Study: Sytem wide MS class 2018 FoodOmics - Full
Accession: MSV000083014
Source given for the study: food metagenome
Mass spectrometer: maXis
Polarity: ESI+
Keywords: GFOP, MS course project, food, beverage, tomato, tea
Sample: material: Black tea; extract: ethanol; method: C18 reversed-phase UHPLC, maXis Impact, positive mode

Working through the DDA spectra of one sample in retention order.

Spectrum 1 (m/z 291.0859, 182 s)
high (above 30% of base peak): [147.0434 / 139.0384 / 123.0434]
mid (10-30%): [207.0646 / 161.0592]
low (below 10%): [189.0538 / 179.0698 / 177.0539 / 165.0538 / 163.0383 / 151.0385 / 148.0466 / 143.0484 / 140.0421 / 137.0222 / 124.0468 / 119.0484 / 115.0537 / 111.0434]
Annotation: Level 2: epicatechin | C15H14O6 | [M+H]+ | Oc1cc(O)c2c(c1)OC(c1ccc(O)c(O)c1)C(O)C2 Could also be 3`,4,4`,5,7-Pentahydroxyflavan (Oc1cc(O)c2c(c1)OC(c1ccc(O)c(O)c1)CC2O). Belongs to Flavonoids.
Peak formulas, by exact mass: 207.0646 = C11H11O4+ (loss of C4H4O2); 189.0538 = C11H9O3+ (loss of C4H6O3); 179.0698 = C10H11O3+ (loss of C5H4O3); 177.0539 = C10H9O3+ (loss of C5H6O3); 165.0538 = C9H9O3+ (loss of C6H6O3); 163.0383 = C9H7O3+ (loss of C6H8O3); 161.0592 = C10H9O2+ (loss of C5H6O4); 151.0385 = C8H7O3+ (loss of C7H8O3); 147.0434 = C9H7O2+ (loss of C6H8O4); 143.0484 = C10H7O+ (loss of C5H8O5); 139.0384 = C7H7O3+ (loss of C8H8O3); 137.0222 = C7H5O3+ (loss of C8H10O3); 123.0434 = C7H7O2+ (loss of C8H8O4); 119.0484 = C8H7O+ (loss of C7H8O5); 115.0537 = C9H7+ (loss of C6H8O6); 111.0434 = C6H7O2+ (loss of C9H8O4)

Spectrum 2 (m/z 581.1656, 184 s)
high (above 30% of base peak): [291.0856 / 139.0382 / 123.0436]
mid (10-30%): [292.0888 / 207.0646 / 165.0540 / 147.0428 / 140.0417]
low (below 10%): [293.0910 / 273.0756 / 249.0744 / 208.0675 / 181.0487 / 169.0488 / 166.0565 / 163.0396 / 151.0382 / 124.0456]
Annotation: Ion formula C30H29O12+; adduct and structure open. Class: Flavonoids.
Peak formulas, by exact mass: 291.0856 = C15H15O6+; 273.0756 = C15H13O5+; 207.0646 = C11H11O4+; 165.0540 = C9H9O3+; 147.0428 = C9H7O2+; 139.0382 = C7H7O3+; 123.0436 = C7H7O2+

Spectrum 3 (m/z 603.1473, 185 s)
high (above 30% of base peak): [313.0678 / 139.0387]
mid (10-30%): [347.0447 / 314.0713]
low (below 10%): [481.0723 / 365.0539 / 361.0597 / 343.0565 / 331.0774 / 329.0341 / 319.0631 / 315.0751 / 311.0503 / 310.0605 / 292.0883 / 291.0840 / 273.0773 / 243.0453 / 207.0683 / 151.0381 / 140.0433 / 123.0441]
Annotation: Ion formula C30H28NaO12+; adduct and structure open. Class: Flavonoids.
Peak formulas, by exact mass: 331.0774 = C15H16NaO7+; 139.0387 = C7H7O3+; 123.0441 = C7H7O2+

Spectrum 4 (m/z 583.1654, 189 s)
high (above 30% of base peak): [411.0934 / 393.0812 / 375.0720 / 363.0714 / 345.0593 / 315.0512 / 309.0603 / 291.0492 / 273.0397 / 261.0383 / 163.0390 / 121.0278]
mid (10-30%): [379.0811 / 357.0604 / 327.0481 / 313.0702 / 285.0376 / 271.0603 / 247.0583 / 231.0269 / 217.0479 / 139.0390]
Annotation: C26H31O15+; most likely C26H30O15 as [M+H]+. No structure assigned.
Peak formulas, by exact mass: 393.0812 = C18H17O10+ (loss of C8H14O5); 363.0714 = C17H15O9+; 357.0604 = C18H13O8+; 345.0593 = C17H13O8+; 327.0481 = C17H11O7+; 313.0702 = C17H13O6+; 309.0603 = C14H13O8+; 291.0492 = C14H11O7+; 285.0376 = C15H9O6+; 273.0397 = C14H9O6+; 271.0603 = C15H11O5+; 261.0383 = C13H9O6+; 247.0583 = C13H11O5+; 231.0269 = C12H7O5+; 217.0479 = C12H9O4+; 163.0390 = C9H7O3+; 139.0390 = C7H7O3+; 121.0278 = C7H5O2+
Structure candidates for C26H30O15 [M+H]+, most likely first: O=C(CC(=O)c1c(O)c(C2OCC(O)C(O)C2O)c(O)c(C2OC(CO)C(O)C(O)C2O)c1O)c1ccc(O)cc1 0.12; something else 0.88

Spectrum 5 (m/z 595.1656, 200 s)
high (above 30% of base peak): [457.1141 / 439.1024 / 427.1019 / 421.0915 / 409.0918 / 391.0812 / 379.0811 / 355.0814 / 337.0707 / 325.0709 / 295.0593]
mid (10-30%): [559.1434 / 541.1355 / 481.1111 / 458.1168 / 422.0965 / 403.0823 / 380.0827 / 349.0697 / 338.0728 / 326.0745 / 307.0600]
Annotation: [M+H]+ of Vicenin 2 (C27H30O15); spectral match. O=c1cc(-c2ccc(O)cc2)oc2c(C3OC(CO)C(O)C(O)C3O)c(O)c(C3OC(CO)C(O)C(O)C3O)c(O)c12 Alternative with the same formula: 5,7-dihydroxy-3-(4-hydroxyphenyl)-6,8-bis[3,4,5-trihydroxy-6-(hydroxymethyl)oxan-2-yl]chromen-4-one (O=c1c(-c2ccc(O)cc2)coc2c(C3OC(CO)C(O)C(O)C3O)c(O)c(C3OC(CO)C(O)C(O)C3O)c(O)c12). (Phenylpropanoids and polyketides / Flavonoids).
Peak formulas, by exact mass: 481.1111 = C25H21O10+ (loss of C2H10O5); 427.1019 = C22H19O9+ (loss of C5H12O6); 355.0814 = C19H15O7+; 337.0707 = C19H13O6+; 325.0709 = C18H13O6+; 307.0600 = C18H11O5+; 295.0593 = C17H11O5+

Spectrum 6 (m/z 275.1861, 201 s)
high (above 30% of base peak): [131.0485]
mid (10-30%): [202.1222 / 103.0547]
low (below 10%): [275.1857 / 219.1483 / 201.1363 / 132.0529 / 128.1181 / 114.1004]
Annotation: C15H23N4O+; most likely C15H22N4O as [M+H]+. No structure assigned. Class: Cinnamic acids and derivatives.
Peak formulas, by exact mass: 275.1857 = C15H23N4O+ (precursor); 202.1222 = C13H16NO+ (loss of C2H7N3); 131.0485 = C9H7O+ (loss of C6H16N4); 128.1181 = C6H14N3+ (loss of C9H9NO); 103.0547 = C8H7+ (loss of C7H16N4O)
Structure candidates for C15H22N4O [M+H]+, most likely first: CNC(=N)NCCCCNC(=O)C=Cc1ccccc1 (in silico) 0.18; something else 0.82

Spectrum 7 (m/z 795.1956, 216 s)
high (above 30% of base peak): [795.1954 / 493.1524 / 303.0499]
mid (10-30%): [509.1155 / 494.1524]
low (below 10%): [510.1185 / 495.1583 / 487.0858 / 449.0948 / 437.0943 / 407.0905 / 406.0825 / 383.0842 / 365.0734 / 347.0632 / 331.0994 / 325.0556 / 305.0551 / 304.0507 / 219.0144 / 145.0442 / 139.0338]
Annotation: C33H40NaO21+; most likely C33H40O21 as [M+Na]+. No structure assigned. Class: Flavonoids.
Peak formulas, by exact mass: 795.1954 = C33H40NaO21+ (precursor); 407.0905 = C26H15O5+; 406.0825 = C26H14O5+•; 325.0556 = C14H13O9+; 303.0499 = C15H11O7+
Structure candidates for C33H40O21 [M+Na]+, most likely first: quercetin-3-O-glc-1-3-rham-1-6-glucoside, CC1OC(OCC2OC(Oc3c(-c4ccc(O)c(O)c4)oc4cc(O)cc(O)c4c3=O)C(O)C(O)C2O)C(O)C(OC2OC(CO)C(O)C(O)C2O)C1O 0.11; Quercetin 3-O-glucosylrutinoside, CC1OC(OCC2OC(Oc3c(-c4ccc(O)c(O)c4)oc4cc(O)cc(O)c4c3=O)C(O)C(O)C2O)C(O)C(O)C1OC1OC(CO)C(O)C(O)C1O 0.04; something else 0.85

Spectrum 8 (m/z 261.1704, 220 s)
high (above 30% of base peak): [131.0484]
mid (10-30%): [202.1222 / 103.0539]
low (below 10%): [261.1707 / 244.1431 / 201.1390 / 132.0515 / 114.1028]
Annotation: C14H21N4O+; most likely C14H20N4O as [M+H]+. No structure assigned. Class: Cinnamic acids and derivatives.
Peak formulas, by exact mass: 261.1707 = C14H21N4O+ (precursor); 202.1222 = C13H16NO+ (loss of CH5N3); 201.1390 = C13H17N2+ (loss of CH4N2O); 131.0484 = C9H7O+ (loss of C5H14N4); 114.1028 = C5H12N3+ (loss of C9H9NO); 103.0539 = C8H7+ (loss of C6H14N4O)
Structure candidates for C14H20N4O [M+H]+, most likely first: N-[4-(diaminomethylideneamino)butyl]-3-phenylprop-2-enamide, N=C(N)NCCCCNC(=O)C=Cc1ccccc1 (in silico) 0.23; something else 0.77

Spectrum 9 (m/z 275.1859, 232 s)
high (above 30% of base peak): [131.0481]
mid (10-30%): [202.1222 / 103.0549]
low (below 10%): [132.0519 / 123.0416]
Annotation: C15H23N4O+; most likely C15H22N4O as [M+H]+. No structure assigned.
Peak formulas, by exact mass: 202.1222 = C13H16NO+ (loss of C2H7N3); 131.0481 = C9H7O+ (loss of C6H16N4)
Structure candidates for C15H22N4O [M+H]+, most likely first: CNC(=N)NCCCCNC(=O)C=Cc1ccccc1 (in silico) 0.22; something else 0.78

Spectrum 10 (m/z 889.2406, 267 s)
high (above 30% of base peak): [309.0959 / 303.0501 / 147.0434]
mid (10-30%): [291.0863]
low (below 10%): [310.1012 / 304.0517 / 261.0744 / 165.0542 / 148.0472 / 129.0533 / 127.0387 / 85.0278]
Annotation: camelliquercetiside C, C41H44O22, [M+H]+, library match (level 2). SMILES CC1OC(OCC2OC(Oc3c(-c4ccc(O)c(O)c4)oc4cc(O)cc(O)c4c3=O)C(OC(=O)C=Cc3ccc(O)cc3)C(OC3OCC(O)C(O)C3O)C2O)C(O)C(O)C1O A positional isomer or stereoisomer could give the same spectrum. Compound class: Phenylpropanoids and polyketides > Flavonoids.
Peak formulas, by exact mass: 309.0959 = C15H17O7+; 303.0501 = C15H11O7+; 291.0863 = C15H15O6+; 165.0542 = C9H9O3+; 147.0434 = C9H7O2+; 129.0533 = C6H9O3+; 127.0387 = C6H7O3+

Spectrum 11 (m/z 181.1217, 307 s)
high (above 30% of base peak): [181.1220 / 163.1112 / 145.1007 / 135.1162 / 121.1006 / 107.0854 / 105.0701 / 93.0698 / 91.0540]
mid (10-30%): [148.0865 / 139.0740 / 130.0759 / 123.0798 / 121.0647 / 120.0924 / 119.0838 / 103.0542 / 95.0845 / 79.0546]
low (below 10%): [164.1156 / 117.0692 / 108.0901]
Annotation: C11H16O2, [M+H]+: Dihydroactinidiolide or an isomer (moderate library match). CC1(C)CCCC2(C)OC(=O)C=C12. Belongs to Benzofurans.
Peak formulas, by exact mass: 181.1220 = C11H17O2+ (precursor); 163.1112 = C11H15O+ (loss of H2O); 145.1007 = C11H13+ (loss of 2 H2O); 139.0740 = C8H11O2+ (loss of C3H6); 135.1162 = C10H15+ (loss of CH2O2); 123.0798 = C8H11O+ (loss of C3H6O); 121.1006 = C9H13+ (loss of C2H4O2); 121.0647 = C8H9O+ (loss of C3H8O); 107.0854 = C8H11+ (loss of C3H6O2); 105.0701 = C8H9+ (loss of C3H8O2); 95.0845 = C7H11+ (loss of C4H6O2); 93.0698 = C7H9+ (loss of C4H8O2); 91.0540 = C7H7+ (loss of C4H10O2); 79.0546 = C6H7+ (loss of C5H10O2)

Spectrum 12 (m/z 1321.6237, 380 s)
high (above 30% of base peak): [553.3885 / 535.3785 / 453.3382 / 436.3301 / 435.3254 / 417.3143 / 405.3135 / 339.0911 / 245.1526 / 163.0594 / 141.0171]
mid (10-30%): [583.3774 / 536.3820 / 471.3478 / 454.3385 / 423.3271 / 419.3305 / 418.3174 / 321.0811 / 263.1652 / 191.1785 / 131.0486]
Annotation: Ion formula C66H97O27+; adduct and structure open. Class: Prenol lipids.
Peak formulas, by exact mass: 471.3478 = C30H47O4+; 453.3382 = C23H49O8+; 435.3254 = C30H43O2+; 419.3305 = C30H43O+; 417.3143 = C30H41O+; 405.3135 = C29H41O+; 339.0911 = C12H19O11+; 321.0811 = C12H17O10+; 245.1526 = C16H21O2+; 191.1785 = C14H23+; 163.0594 = C6H11O5+; 141.0171 = C6H5O4+; 131.0486 = C9H7O+

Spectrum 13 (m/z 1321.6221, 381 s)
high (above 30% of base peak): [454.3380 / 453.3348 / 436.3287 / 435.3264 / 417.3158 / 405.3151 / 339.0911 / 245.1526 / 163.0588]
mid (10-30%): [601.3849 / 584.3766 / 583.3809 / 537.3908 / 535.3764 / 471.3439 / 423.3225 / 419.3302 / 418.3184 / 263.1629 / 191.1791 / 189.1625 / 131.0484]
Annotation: Ion formula C66H97O27+; adduct and structure open. Class: Prenol lipids.
Peak formulas, by exact mass: 471.3439 = C30H47O4+; 453.3348 = C30H45O3+; 435.3264 = C30H43O2+; 423.3225 = C29H43O2+; 419.3302 = C30H43O+; 417.3158 = C30H41O+; 405.3151 = C29H41O+; 339.0911 = C12H19O11+; 263.1629 = C16H23O3+; 245.1526 = C16H21O2+; 191.1791 = C14H23+; 189.1625 = C14H21+; 163.0588 = C6H11O5+; 131.0484 = C9H7O+

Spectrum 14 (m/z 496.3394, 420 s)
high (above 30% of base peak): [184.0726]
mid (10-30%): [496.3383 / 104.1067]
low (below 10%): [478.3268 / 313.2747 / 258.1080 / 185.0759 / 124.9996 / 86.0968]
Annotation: lysophosphatidylcholine; LPC 16:0; C24H50NO7P; [M+H]+. Branching and the place of the chain on the backbone are not determined.
Peak formulas, by exact mass: 496.3383 = C24H51NO7P+ (precursor); 478.3268 = C24H49NO6P+ (loss of H2O); 184.0726 = C5H15NO4P+; 124.9996 = C2H6O4P+; 104.1067 = C5H14NO+

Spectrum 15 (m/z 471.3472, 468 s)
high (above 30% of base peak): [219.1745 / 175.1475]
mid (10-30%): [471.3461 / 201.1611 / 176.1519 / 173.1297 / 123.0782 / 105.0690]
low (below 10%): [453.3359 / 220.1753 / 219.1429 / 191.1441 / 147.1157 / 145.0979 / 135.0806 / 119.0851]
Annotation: Ion formula C30H47O4+; adduct and structure open. Class: Prenol lipids.
Peak formulas, by exact mass: 471.3461 = C30H47O4+ (precursor); 453.3359 = C30H45O3+ (loss of H2O); 219.1745 = C15H23O+; 175.1475 = C13H19+; 147.1157 = C11H15+; 135.0806 = C9H11O+; 119.0851 = C9H11+; 105.0690 = C8H9+

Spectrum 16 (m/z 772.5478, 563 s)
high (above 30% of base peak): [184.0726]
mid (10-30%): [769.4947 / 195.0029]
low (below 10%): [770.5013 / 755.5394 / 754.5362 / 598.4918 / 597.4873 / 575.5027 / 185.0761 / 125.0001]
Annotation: C42H79NO9P+; most likely C42H78NO9P as [M+H]+. No structure assigned. Class: Glycerophospholipids.
Peak formulas, by exact mass: 754.5362 = C42H77NO8P+ (loss of H2O); 575.5027 = C37H67O4+ (loss of C5H12NO5P); 184.0726 = C5H15NO4P+

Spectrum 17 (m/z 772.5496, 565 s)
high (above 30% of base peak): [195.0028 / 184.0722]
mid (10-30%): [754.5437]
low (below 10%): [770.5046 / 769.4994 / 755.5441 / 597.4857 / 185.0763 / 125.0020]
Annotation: C42H79NO9P+; most likely C42H78NO9P as [M+H]+. No structure assigned. Class: Glycerophospholipids.
Peak formulas, by exact mass: 184.0722 = C5H15NO4P+
